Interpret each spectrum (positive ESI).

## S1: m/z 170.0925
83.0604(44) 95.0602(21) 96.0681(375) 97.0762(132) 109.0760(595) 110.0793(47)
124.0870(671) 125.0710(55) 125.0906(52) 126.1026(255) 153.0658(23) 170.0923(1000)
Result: Level 2: 3-methylhistidine | C7H11N3O2 | [M+H]+ | Cn1cncc1CC(N)C(=O)O Ambiguous: 1-Methyl-L-histidine (Cn1cnc(CC(N)C(=O)O)c1) fits too. Class: Organic acids and derivatives > Carboxylic acids and derivatives. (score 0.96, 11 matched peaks). Elutes at 0.2 min.
Annotated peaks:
  170.0923: precursor
  153.0658: C7H9N2O2+ (loss of NH3)
  126.1026: C6H12N3+ (loss of CO2)
  125.0710: C6H9N2O+ (loss of CH3NO)
  124.0870: C6H10N3+ (loss of CH2O2)
  109.0760: C6H9N2+ (loss of CH3NO2)
  97.0762: C5H9N2+ (loss of C2H3NO2)
  95.0602: C5H7N2+ (loss of C2H5NO2)
  83.0604: C4H7N2+ (loss of C3H5NO2)

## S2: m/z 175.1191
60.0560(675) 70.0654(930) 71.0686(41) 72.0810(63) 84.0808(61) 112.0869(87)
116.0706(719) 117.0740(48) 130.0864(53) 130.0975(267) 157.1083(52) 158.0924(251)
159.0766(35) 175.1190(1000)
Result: [M+H]+ of Arginine (C6H14N4O2); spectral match. N=C(N)NCCCC(N)C(=O)O. Belongs to Organic acids and derivatives > Carboxylic acids and derivatives. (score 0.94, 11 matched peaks). Elutes at 0.2 min.
Annotated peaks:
  175.1190: precursor
  158.0924: C6H12N3O2+ (loss of NH3)
  157.1083: C6H13N4O+ (loss of H2O)
  130.0975: C5H12N3O+ (loss of CH3NO)
  116.0706: C5H10NO2+ (*CCCC(N)C(=O)O)
  112.0869: C5H10N3+ (loss of CH5NO2)
  72.0810: C4H10N+
  70.0654: C4H8N+

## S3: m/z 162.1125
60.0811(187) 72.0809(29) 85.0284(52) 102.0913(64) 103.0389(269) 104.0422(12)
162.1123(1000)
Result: Ion formula C7H16NO3+; adduct and structure open. Elutes at 0.2 min.
Annotated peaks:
  162.1123: precursor
  103.0389: C4H7O3+ (loss of C3H9N)
  102.0913: C5H12NO+ (loss of C2H4O2)
  85.0284: C4H5O2+ (loss of C3H11NO)
  72.0809: C4H10N+ (loss of C3H6O3)
  60.0811: C3H10N+

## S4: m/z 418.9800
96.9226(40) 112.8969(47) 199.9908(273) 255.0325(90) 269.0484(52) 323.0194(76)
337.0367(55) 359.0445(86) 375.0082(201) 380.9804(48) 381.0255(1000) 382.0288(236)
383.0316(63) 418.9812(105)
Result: Not annotated. Elutes at 0.3 min.

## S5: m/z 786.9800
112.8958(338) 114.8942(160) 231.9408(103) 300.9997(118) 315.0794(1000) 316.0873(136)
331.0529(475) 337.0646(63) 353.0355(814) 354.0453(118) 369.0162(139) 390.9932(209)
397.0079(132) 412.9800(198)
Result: No annotation. Elutes at 0.3 min.

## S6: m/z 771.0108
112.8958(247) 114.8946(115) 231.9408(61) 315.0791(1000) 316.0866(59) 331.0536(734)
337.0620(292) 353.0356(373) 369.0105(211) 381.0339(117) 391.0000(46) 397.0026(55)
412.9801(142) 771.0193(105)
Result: No annotation. Elutes at 0.3 min.

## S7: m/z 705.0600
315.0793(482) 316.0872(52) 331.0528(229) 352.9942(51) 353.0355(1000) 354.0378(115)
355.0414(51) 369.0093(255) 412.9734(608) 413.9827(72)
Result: No annotation. Elutes at 0.3 min.

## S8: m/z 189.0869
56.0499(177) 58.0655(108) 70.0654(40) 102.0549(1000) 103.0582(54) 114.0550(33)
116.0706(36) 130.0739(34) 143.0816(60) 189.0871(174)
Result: Ion formula C7H13N2O4+; adduct and structure open. Likely class: Carboxylic acids and derivatives. May be an in-source fragment. Elutes at 0.4 min.
Annotated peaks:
  189.0871: precursor
  143.0816: C6H11N2O2+ (loss of CH2O2)
  102.0549: C4H8NO2+ (loss of C3H5NO2)
  70.0654: C4H8N+
  58.0655: C3H8N+
  56.0499: C3H6N+

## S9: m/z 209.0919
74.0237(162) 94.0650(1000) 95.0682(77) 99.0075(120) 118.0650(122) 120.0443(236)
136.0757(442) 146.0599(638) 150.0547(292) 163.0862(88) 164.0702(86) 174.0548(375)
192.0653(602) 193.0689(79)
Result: Level 2: Kynurenine | C10H12N2O3 | [M+H]+ | Nc1ccccc1C(=O)CC(N)C(=O)O. Compound class: Organic oxygen compounds > Organooxygen compounds. Elutes at 0.4 min.
Annotated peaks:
  192.0653: C10H10NO3+ (loss of NH3)
  174.0548: C10H8NO2+ (loss of H2O + NH3)
  164.0702: C9H10NO2+ (loss of CH3NO)
  163.0862: C9H11N2O+ (loss of CH2O2)
  150.0547: C8H8NO2+ (loss of C2H5NO)
  146.0599: C9H8NO+ (loss of CH5NO2)
  136.0757: C8H10NO+ (*CC(=O)c1ccccc1N)
  120.0443: C7H6NO+ (*C(=O)c1ccccc1N)
  118.0650: C8H8N+ (loss of C2H5NO3)
  99.0075: C4H3O3+
  94.0650: C6H8N+ (*c1ccccc1N)
  74.0237: C2H4NO2+

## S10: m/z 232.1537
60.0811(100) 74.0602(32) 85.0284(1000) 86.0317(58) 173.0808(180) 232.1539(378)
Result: Lipid CAR 4:0 (C11H21NO4, [M+H]+), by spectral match. Branching and the place of the chain on the backbone are not determined. Compound class: acylcarnitine. Elutes at 0.5 min.
Annotated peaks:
  232.1539: precursor
  173.0808: C8H13O4+ (loss of C3H9N)
  85.0284: C4H5O2+
  60.0811: C3H10N+

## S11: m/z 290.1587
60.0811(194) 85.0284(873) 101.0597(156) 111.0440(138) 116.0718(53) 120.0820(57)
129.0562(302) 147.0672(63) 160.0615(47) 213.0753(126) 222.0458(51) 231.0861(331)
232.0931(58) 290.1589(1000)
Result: acylcarnitine; CAR 6:1;O2; C13H23NO6; [M+H]+. Elutes at 0.5 min.
Annotated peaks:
  290.1589: precursor
  231.0861: C10H15O6+ (loss of C3H9N)
  213.0753: C10H13O5+ (loss of C3H11NO)
  111.0440: C6H7O2+
  101.0597: C5H9O2+
  85.0284: C4H5O2+
  60.0811: C3H10N+

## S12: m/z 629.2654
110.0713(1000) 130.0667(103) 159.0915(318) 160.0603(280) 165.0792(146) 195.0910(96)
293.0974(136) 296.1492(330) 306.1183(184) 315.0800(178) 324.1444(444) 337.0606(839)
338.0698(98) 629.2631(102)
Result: Ion C28H37N8O9+, likely [M+H]+ of C28H36N8O9; structure open. Likely class: Polypeptides. Elutes at 0.5 min.
Ranked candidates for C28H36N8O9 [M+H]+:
  0.18 CC(NC(=O)C(CO)NC(=O)C(CCC(=O)O)NC(=O)C(Cc1c[nH]c2ccccc12)NC(=O)C(N)Cc1cnc[nH]1)C(=O)O (in silico)
  0.82 something else
Annotated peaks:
  629.2631: precursor
  195.0910: C13H11N2+
  165.0792: C9H11NO2+•
  160.0603: C6H10NO4+
  159.0915: C10H11N2+
  110.0713: C5H8N3+

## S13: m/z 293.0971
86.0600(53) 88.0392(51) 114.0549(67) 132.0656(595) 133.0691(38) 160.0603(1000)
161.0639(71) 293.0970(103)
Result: C10H16N2O8, seen as [M+H]+. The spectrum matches EDTA, O=C(O)CN(CCN(CC(=O)O)CC(=O)O)CC(=O)O (MSI level 2). Belongs to Organic acids and derivatives > Carboxylic acids and derivatives. Elutes at 0.6 min.
Annotated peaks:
  293.0970: precursor
  160.0603: C6H10NO4+ (*CCN(CC(=O)O)CC(=O)O)
  132.0656: C5H10NO3+
  114.0549: C5H8NO2+
  88.0392: C3H6NO2+
  86.0600: C4H8NO+

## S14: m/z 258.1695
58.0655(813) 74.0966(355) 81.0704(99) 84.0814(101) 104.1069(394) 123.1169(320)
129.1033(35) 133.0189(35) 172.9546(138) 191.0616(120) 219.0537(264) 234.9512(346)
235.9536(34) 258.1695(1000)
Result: Ion C13H24NO4+, likely [M+H]+ of C13H23NO4; structure open. Elutes at 0.6 min.
Ranked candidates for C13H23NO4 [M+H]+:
  0.21 4-oxo-4-(2,2,6,6-tetramethylpiperidin-4-yl)oxybutanoic acid, CC1(C)CC(OC(=O)CCC(=O)O)CC(C)(C)N1
  0.17 COC(=O)CC(=O)OC1CC(C)(C)NC(C)(C)C1
  0.04 4-oxo-4-(1,5,6,6-tetramethylpiperidin-2-yl)oxybutanoic acid, CC1CCC(OC(=O)CCC(=O)O)N(C)C1(C)C
  0.58 something else
Annotated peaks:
  258.1695: precursor
  123.1169: C9H15+
  104.1069: C5H14NO+
  84.0814: C5H10N+
  81.0704: C6H9+
  74.0966: C4H12N+
  58.0655: C3H8N+

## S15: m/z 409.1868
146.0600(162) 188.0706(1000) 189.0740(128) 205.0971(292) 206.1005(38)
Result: Ion formula C22H25N4O4+; adduct and structure open. Likely class: Indoles and derivatives. Elutes at 0.7 min.
Ranked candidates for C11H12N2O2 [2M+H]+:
  0.30 Tryptophan, NC(Cc1c[nH]c2ccccc12)C(=O)O
  0.70 something else
Annotated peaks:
  205.0971: C11H13N2O2+
  188.0706: C11H10NO2+
  146.0600: C9H8NO+

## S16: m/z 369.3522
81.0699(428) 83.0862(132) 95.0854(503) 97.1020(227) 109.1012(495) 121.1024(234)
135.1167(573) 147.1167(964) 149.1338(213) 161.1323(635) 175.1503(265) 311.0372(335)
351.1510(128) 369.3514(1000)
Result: Ion formula C27H45+; adduct and structure open. Likely class: Steroids and steroid derivatives. Elutes at 0.7 min.
Annotated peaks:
  369.3514: precursor
  161.1323: C12H17+
  147.1167: C11H15+
  135.1167: C10H15+
  109.1012: C8H13+
  97.1020: C7H13+
  95.0854: C7H11+
  83.0862: C6H11+
  81.0699: C6H9+

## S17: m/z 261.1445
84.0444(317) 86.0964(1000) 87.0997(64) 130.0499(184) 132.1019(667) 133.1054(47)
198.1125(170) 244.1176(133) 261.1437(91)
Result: [M+H]+, C11H20N2O5, C(CC(=O)NC(CC(C)C)C(=O)O)C(N)C(=O)O, gamma-Glutamylleucine [level 2] A positional isomer or stereoisomer could give the same spectrum. Class: Carboxylic acids and derivatives. Elutes at 0.8 min.
Annotated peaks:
  261.1437: precursor
  244.1176: C11H18NO5+ (loss of NH3)
  198.1125: C10H16NO3+ (loss of CH5NO2)
  132.1019: C6H14NO2+
  130.0499: C5H8NO3+
  86.0964: C5H12N+
  84.0444: C4H6NO+

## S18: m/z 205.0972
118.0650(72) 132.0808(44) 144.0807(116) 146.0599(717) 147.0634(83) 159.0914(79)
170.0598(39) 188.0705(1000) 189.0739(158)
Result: C11H12N2O2, seen as [M+H]+. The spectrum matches Tryptophan, NC(Cc1c[nH]c2ccccc12)C(=O)O (MSI level 2). The spectrum does not separate it from O=C(O)CNCc1c[nH]c2ccccc12. (Organoheterocyclic compounds / Indoles and derivatives). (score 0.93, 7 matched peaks). Elutes at 0.8 min.
Annotated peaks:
  188.0705: C11H10NO2+ (loss of NH3)
  170.0598: C11H8NO+ (loss of H2O + NH3)
  159.0914: C10H11N2+ (loss of CH2O2)
  146.0599: C9H8NO+ (loss of C2H5NO)
  144.0807: C10H10N+ (loss of CH3NO2)
  132.0808: C9H10N+ (loss of C2H3NO2)
  118.0650: C8H8N+ (loss of C3H5NO2)

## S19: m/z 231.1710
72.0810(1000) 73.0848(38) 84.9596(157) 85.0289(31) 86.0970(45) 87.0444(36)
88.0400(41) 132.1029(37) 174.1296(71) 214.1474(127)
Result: Ion C11H23N2O3+, likely [M+H]+ of C11H22N2O3; structure open. Likely class: Carboxylic acids and derivatives. Elutes at 0.9 min.
Ranked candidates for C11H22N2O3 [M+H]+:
  0.08 Valylleucine, CC(C)CC(NC(=O)C(N)C(C)C)C(=O)O
  0.05 ValylIsoleucine, CCC(C)C(NC(=O)C(N)C(C)C)C(=O)O
  0.87 something else
Annotated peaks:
  88.0400: C3H6NO2+
  86.0970: C5H12N+
  72.0810: C4H10N+

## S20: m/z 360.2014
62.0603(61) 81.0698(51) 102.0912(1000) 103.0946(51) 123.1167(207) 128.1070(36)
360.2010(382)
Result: Ion C17H30NO7+, likely [M+H]+ of C17H29NO7; structure open. Elutes at 1.0 min.
Ranked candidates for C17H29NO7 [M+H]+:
  0.13 CC1(C)CC(OC(=O)CC(CC(=O)O)C(=O)O)CC(C)(C)N1CCO (in silico)
  0.87 something else
Annotated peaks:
  360.2010: precursor
  123.1167: C9H15+
  102.0912: C5H12NO+
  81.0698: C6H9+
  62.0603: C2H8NO+

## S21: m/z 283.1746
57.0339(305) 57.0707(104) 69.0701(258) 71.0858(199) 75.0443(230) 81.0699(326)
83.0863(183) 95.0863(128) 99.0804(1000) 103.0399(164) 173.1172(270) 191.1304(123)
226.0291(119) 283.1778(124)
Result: Ion C12H27O7+, likely [M+H]+ of C12H26O7; structure open. Likely class: Glycerolipids. Elutes at 1.0 min.
Ranked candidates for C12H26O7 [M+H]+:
  0.47 CCC(CO)(COCC(O)CO)COCC(O)CO
  0.04 CCC(CO)(COC(CO)CO)COC(CO)CO (in silico)
  0.49 something else
Annotated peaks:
  283.1778: precursor
  173.1172: C9H17O3+
  103.0399: C4H7O3+
  99.0804: C6H11O+
  95.0863: C7H11+
  83.0863: C6H11+
  81.0699: C6H9+
  75.0443: C3H7O2+
  71.0858: C5H11+
  69.0701: C5H9+
  57.0707: C4H9+
  57.0339: C3H5O+

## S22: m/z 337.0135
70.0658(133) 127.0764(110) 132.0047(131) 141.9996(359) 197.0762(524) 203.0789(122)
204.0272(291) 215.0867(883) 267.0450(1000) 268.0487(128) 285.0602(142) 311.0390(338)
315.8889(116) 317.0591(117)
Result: Unknown. Elutes at 1.1 min.

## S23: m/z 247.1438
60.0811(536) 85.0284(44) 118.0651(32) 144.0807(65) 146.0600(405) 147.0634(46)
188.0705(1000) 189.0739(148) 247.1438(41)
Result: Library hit: Hypaphorine; C14H18N2O2; [M+H]+; C[N+](C)(C)C(Cc1c[nH]c2ccccc12)C(=O)[O-]. Belongs to Organic acids and derivatives / Carboxylic acids and derivatives. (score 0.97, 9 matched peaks). Elutes at 1.2 min.
Annotated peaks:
  247.1438: precursor
  188.0705: C11H10NO2+ (loss of C3H9N)
  146.0600: C9H8NO+
  144.0807: C10H10N+
  118.0651: C8H8N+ (*c1c[nH]c2ccccc12)
  60.0811: C3H10N+ protonated trimethylamine

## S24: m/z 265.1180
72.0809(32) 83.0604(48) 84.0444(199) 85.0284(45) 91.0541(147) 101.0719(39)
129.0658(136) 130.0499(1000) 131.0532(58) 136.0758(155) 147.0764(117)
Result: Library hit: Phenylacetylglutamine; C13H16N2O4; [M+H]+; NC(=O)CCC(NC(=O)Cc1ccccc1)C(=O)O. Class: Organic acids and derivatives / Carboxylic acids and derivatives. Elutes at 1.4 min.
Annotated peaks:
  147.0764: C5H11N2O3+ (*NC(CCC(N)=O)C(=O)O)
  136.0758: C8H10NO+ (*NC(=O)Cc1ccccc1)
  130.0499: C5H8NO3+ (*C(CCC(N)=O)C(=O)O)
  129.0658: C5H9N2O2+
  101.0719: C4H9N2O+
  91.0541: C7H7+ benzyl/tropylium
  84.0444: C4H6NO+
  83.0604: C4H7N2+

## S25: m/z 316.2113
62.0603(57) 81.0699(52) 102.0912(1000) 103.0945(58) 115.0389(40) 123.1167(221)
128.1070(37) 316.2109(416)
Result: Ion C16H30NO5+, likely [M+H]+ of C16H29NO5; structure open. Likely class: Fatty Acyls. Elutes at 1.5 min.
Ranked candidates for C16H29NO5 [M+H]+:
  0.11 COC(=O)CCC(=O)OCCN1C(C)(C)CC(O)CC1(C)C
  0.03 CC1(C)CC(OC(=O)CCCC(=O)O)CC(C)(C)N1CCO (in silico)
  0.03 COC(=O)CCC(=O)OC1CC(C)(C)N(CCO)C(C)(C)C1 (in silico)
  0.83 something else
Annotated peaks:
  316.2109: precursor
  123.1167: C9H15+
  102.0912: C5H12NO+
  81.0699: C6H9+
  62.0603: C2H8NO+

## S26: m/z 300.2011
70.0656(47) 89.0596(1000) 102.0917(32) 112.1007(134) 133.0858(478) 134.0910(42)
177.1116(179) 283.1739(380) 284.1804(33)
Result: Best structure, with high confidence: Hexaethylene glycol, OCCOCCOCCOCCOCCOCCO (C12H26O7, [M+NH4]+). Likely class: Organooxygen compounds. Elutes at 1.5 min.
Ranked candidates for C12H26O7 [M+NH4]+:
  0.95 Hexaethylene glycol, OCCOCCOCCOCCOCCOCCO
  0.05 something else
Annotated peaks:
  283.1739: C12H27O7+ (loss of NH3)
  133.0858: C6H13O3+ (*CCOCCOCCO)
  89.0596: C4H9O2+ (*CCOCCO)

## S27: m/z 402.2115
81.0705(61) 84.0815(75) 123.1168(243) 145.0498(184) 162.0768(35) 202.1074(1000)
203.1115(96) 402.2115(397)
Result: Ion C19H32NO8+, likely [M+H]+ of C19H31NO8; structure open. Likely class: Carboxylic acids and derivatives. Elutes at 1.5 min.
Ranked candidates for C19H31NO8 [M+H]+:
  0.22 CC1(C)CC(OC(=O)CCC(=O)O)CC(C)(C)N1CCOC(=O)CCC(=O)O (in silico)
  0.78 something else
Annotated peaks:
  402.2115: precursor
  202.1074: C9H16NO4+
  145.0498: C6H9O4+
  123.1168: C9H15+
  84.0815: C5H10N+
  81.0705: C6H9+

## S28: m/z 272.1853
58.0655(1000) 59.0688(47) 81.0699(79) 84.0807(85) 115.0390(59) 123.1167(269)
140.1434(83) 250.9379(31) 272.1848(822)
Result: Ion C14H26NO4+, likely [M+H]+ of C14H25NO4; structure open. Likely class: Fatty Acyls. Elutes at 1.6 min.
Ranked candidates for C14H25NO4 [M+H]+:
  0.25 COC(=O)CCC(=O)OC1CC(C)(C)NC(C)(C)C1
  0.23 CC1(C)CC(OC(=O)CCCC(=O)O)CC(C)(C)N1
  0.04 CC(CC(=O)OC1CC(C)(C)NC(C)(C)C1)C(=O)O
  0.48 something else
Annotated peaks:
  272.1848: precursor
  140.1434: C9H18N+
  123.1167: C9H15+
  115.0390: C5H7O3+
  84.0807: C5H10N+
  81.0699: C6H9+
  58.0655: C3H8N+

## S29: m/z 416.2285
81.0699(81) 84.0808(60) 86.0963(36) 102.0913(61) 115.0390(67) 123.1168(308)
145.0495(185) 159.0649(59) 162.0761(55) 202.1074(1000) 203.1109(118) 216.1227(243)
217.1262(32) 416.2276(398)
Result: Ion C20H34NO8+, likely [M+H]+ of C20H33NO8; structure open. Elutes at 2.0 min.
Annotated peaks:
  416.2276: precursor
  216.1227: C10H18NO4+
  202.1074: C9H16NO4+
  162.0761: C6H12NO4+
  159.0649: C7H11O4+
  145.0495: C6H9O4+
  123.1168: C9H15+
  115.0390: C5H7O3+
  102.0913: C5H12NO+
  84.0808: C5H10N+
  81.0699: C6H9+

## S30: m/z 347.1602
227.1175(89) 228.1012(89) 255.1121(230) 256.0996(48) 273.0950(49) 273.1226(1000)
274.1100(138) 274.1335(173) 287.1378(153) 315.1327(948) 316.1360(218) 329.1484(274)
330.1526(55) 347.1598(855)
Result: Ion formula C18H23N2O5+; adduct and structure open. Elutes at 2.0 min.
Annotated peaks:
  347.1598: precursor
  329.1484: C18H21N2O4+ (loss of H2O)
  315.1327: C17H19N2O4+ (loss of CH4O)
  287.1378: C16H19N2O3+ (loss of C2H4O2)
  274.1100: C18H14N2O+•
  273.1226: C15H17N2O3+ (loss of C3H6O2)
  255.1121: C15H15N2O2+ (loss of C3H8O3)
  228.1012: C14H14NO2+
  227.1175: C14H15N2O+

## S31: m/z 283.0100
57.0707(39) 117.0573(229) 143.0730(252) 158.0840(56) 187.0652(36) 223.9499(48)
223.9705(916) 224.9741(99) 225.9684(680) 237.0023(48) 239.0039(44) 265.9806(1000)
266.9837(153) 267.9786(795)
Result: Ion C11H12BrN2O2+, likely [M+H]+ of C11H11BrN2O2; structure open. Likely class: Indoles and derivatives. Elutes at 2.1 min.
Ranked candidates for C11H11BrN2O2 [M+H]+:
  0.22 5-Bromo-tryptophan, NC(Cc1c[nH]c2ccc(Br)cc12)C(=O)O
  0.21 2-amino-3-(6-bromo-1H-indol-3-yl)propanoic acid, NC(Cc1c[nH]c2cc(Br)ccc12)C(=O)O
  0.57 something else
Annotated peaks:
  265.9806: C11H9BrNO2+ (loss of NH3)
  237.0023: C10H10BrN2+ (loss of CH2O2)
  223.9705: C9H7BrNO+ (loss of C2H5NO)
  143.0730: C10H9N+•
  117.0573: C8H7N+•

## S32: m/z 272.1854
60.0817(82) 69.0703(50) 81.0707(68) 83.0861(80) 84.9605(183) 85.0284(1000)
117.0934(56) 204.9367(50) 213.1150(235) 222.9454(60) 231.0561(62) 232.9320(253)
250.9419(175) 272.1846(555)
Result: Ion formula C14H26NO4+; adduct and structure open. Likely class: Fatty Acyls. Elutes at 2.1 min.
Annotated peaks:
  272.1846: precursor
  85.0284: C4H5O2+
  83.0861: C6H11+
  81.0707: C6H9+
  69.0703: C5H9+
  60.0817: C3H10N+

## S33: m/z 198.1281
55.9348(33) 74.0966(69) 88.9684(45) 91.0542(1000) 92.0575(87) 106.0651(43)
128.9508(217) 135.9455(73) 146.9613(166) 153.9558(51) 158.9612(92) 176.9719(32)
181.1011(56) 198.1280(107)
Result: Ion formula C14H16N+; adduct and structure open. Likely class: Benzene and substituted derivatives. Elutes at 2.2 min.
Annotated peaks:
  198.1280: precursor
  181.1011: C14H13+ (loss of NH3)
  106.0651: C7H8N+ (loss of C7H8)
  91.0542: C7H7+

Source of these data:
Source: Homo sapiens
Mass spectrometer: Q Exactive
Preparation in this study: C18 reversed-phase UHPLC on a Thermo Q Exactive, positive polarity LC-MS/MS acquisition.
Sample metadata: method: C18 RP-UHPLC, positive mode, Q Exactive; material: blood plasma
Project: ONR HumanStudy
Keywords: Sleep
